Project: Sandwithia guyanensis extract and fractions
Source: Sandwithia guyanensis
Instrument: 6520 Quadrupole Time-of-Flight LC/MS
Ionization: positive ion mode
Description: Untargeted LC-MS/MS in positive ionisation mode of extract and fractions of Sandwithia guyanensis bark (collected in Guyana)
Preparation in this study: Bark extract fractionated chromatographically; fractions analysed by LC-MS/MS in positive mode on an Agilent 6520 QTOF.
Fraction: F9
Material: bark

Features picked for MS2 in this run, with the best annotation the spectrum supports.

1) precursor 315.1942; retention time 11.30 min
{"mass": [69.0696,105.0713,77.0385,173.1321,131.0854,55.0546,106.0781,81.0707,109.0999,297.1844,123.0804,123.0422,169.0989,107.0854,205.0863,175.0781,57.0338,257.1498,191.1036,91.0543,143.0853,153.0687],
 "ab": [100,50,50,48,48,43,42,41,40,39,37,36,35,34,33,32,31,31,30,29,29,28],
 "ann": ["C5H9+","","C6H5+","C13H17+","C10H11+","C4H7+","C8H10+•","C6H9+","","C20H25O2+","C8H11O+","","","C8H11+","C12H13O3+","","C3H5O+","","","C7H7+","C11H11+",""]}
The ion is C20H27O3+. Confidence 0.99.
Chance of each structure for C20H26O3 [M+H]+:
- 4-Oxoretinoic acid, CC(C=CC1=C(C)C(=O)CCC1(C)C)=CC=CC(C)=CC(=O)O 0.24
- Jolkinolide A, CC1=C2C(=CC3C4(C)CCCC(C)(C)C4CCC34OC24)OC1=O 0.09
- none of these 0.67

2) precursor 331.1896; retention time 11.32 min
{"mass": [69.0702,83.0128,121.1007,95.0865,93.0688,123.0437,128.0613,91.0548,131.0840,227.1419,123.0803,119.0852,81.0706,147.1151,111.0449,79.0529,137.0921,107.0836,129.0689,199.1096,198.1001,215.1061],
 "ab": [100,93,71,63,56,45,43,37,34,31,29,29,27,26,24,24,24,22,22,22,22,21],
 "ann": ["C5H9+","C4H3O2+","C9H13+","C7H11+","","C7H7O2+","C10H8+•","C7H7+","","","C8H11O+","C9H11+","C6H9+","","C6H7O2+","","","","","","","C14H15O2+"]}
The ion is C20H27O4+. Confidence 0.96.

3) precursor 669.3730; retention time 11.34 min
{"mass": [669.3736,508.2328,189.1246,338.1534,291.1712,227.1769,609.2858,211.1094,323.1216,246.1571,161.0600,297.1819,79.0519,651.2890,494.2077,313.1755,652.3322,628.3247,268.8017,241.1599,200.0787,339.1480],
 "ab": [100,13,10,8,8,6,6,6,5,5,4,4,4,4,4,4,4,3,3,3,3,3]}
Not annotated.

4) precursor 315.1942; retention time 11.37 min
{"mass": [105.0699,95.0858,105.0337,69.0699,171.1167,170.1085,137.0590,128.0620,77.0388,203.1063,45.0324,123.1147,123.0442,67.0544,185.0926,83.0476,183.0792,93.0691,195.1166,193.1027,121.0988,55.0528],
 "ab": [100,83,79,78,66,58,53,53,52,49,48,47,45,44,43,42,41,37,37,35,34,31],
 "ann": ["C8H9+","C7H11+","C7H5O+","C5H9+","C13H15+","C13H14+•","C8H9O2+","C10H8+•","C6H5+","C13H15O2+","","","C7H7O2+","C5H7+","","","","C7H9+","C15H15+","","",""]}
The ion is C20H27O3+. Confidence 0.93.

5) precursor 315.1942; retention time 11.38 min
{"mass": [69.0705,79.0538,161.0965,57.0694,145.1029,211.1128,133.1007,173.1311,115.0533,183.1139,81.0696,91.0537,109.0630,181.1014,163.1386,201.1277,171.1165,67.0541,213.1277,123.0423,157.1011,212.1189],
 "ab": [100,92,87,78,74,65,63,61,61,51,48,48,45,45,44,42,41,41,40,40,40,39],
 "ann": ["C5H9+","C6H7+","C11H13O+","C4H9+","","C15H15O+","C10H13+","","C9H7+","","C6H9+","C7H7+","","C14H13+","","C14H17O+","C13H15+","C5H7+","C15H17O+","","C12H13+","C15H16O+•"]}
The ion is C20H27O3+. Confidence 0.96.

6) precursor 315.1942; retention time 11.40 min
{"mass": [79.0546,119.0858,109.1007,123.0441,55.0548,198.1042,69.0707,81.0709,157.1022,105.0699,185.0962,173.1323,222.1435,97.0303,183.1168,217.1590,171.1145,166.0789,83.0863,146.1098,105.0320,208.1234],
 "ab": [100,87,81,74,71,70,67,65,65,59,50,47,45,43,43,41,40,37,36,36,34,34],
 "ann": ["C6H7+","C9H11+","C8H13+","C7H7O2+","C4H7+","C14H14O+•","C5H9+","C6H9+","C12H13+","C8H9+","C13H13O+","C13H17+","","","C14H15+","C15H21O+","","","C6H11+","C11H14+•","",""]}
The ion is C20H27O3+. Confidence 0.98.

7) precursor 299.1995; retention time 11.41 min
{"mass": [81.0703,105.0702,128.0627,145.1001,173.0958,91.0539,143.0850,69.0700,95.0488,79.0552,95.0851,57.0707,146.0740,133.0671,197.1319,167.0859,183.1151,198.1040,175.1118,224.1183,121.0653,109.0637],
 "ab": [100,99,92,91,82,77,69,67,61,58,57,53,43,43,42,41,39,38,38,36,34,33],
 "ann": ["C6H9+","C8H9+","C10H8+•","","C12H13O+","C7H7+","C11H11+","C5H9+","C6H7O+","C6H7+","C7H11+","C4H9+","","","C15H17+","C13H11+","","C14H14O+•","C12H15O+","","C8H9O+",""]}
The ion is C20H27O2+. Confidence 1.00.
Chance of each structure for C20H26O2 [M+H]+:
- Norethindrone, C#CC1(O)CCC2C3CCC4=CC(=O)CCC4C3CCC21C 0.16
- none of these 0.84

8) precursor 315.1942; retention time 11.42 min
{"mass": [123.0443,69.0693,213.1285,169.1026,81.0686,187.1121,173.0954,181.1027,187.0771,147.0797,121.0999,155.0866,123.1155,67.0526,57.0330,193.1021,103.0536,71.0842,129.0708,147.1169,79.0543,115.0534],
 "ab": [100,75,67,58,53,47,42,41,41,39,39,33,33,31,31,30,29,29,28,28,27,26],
 "ann": ["C7H7O2+","C5H9+","","","","C13H15O+","C12H13O+","","","C10H11O+","","C12H11+","","","C3H5O+","","C8H7+","","C10H9+","C11H15+","C6H7+","C9H7+"]}
The ion is C20H27O3+. Confidence 0.99.
Chance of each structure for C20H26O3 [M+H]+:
- 4-Oxoretinoic acid, CC(C=CC1=C(C)C(=O)CCC1(C)C)=CC=CC(C)=CC(=O)O 0.24
- Jolkinolide A, CC1=C2C(=CC3C4(C)CCCC(C)(C)C4CCC34OC24)OC1=O 0.04
- none of these 0.72

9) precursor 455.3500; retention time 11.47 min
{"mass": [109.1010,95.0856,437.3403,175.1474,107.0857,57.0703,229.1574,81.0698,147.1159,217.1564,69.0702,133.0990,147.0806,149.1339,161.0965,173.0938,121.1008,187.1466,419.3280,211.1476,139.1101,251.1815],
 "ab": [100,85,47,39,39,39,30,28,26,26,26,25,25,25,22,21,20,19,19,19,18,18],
 "ann": ["C8H13+","C7H11+","C30H45O2+","C13H19+","C8H11+","C4H9+","","C6H9+","C11H15+","","C5H9+","","C10H11O+","","C11H13O+","","C9H13+","","","C16H19+","",""]}
The ion is C30H47O3+. Class: Prenol lipids. Confidence 1.00.

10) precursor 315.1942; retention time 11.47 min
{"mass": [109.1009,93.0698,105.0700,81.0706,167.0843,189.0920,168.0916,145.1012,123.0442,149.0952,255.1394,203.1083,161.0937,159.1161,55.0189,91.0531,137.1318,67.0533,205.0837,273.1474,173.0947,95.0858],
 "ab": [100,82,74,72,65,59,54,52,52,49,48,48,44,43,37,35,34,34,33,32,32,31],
 "ann": ["C8H13+","C7H9+","C8H9+","C6H9+","","C12H13O2+","","C11H13+","C7H7O2+","C10H13O+","","","","C12H15+","","","C10H17+","C5H7+","","C17H21O3+","","C7H11+"]}
The ion is C20H27O3+. Confidence 1.00.

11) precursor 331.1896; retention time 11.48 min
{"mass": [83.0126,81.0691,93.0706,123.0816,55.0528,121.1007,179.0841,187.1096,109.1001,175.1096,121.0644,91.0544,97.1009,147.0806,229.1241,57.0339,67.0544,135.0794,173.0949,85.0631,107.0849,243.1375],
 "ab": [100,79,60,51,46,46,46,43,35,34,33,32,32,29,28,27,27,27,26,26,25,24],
 "ann": ["C4H3O2+","C6H9+","C7H9+","","","C9H13+","","","","","C8H9O+","C7H7+","C7H13+","C10H11O+","","C3H5O+","C5H7+","","","","C8H11+","C16H19O2+"]}
The ion is C20H27O4+. Confidence 0.95.

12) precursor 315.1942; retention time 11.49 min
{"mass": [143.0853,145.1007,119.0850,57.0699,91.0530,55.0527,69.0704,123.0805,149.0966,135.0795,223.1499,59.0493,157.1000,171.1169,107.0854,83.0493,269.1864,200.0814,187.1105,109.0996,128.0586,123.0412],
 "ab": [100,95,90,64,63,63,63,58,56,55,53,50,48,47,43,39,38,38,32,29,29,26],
 "ann": ["C11H11+","C11H13+","C9H11+","C4H9+","","","C5H9+","C8H11O+","C10H13O+","C9H11O+","","C3H7O+","","C13H15+","C8H11+","C5H7O+","","","","","",""]}
The ion is C20H27O3+. Confidence 1.00.
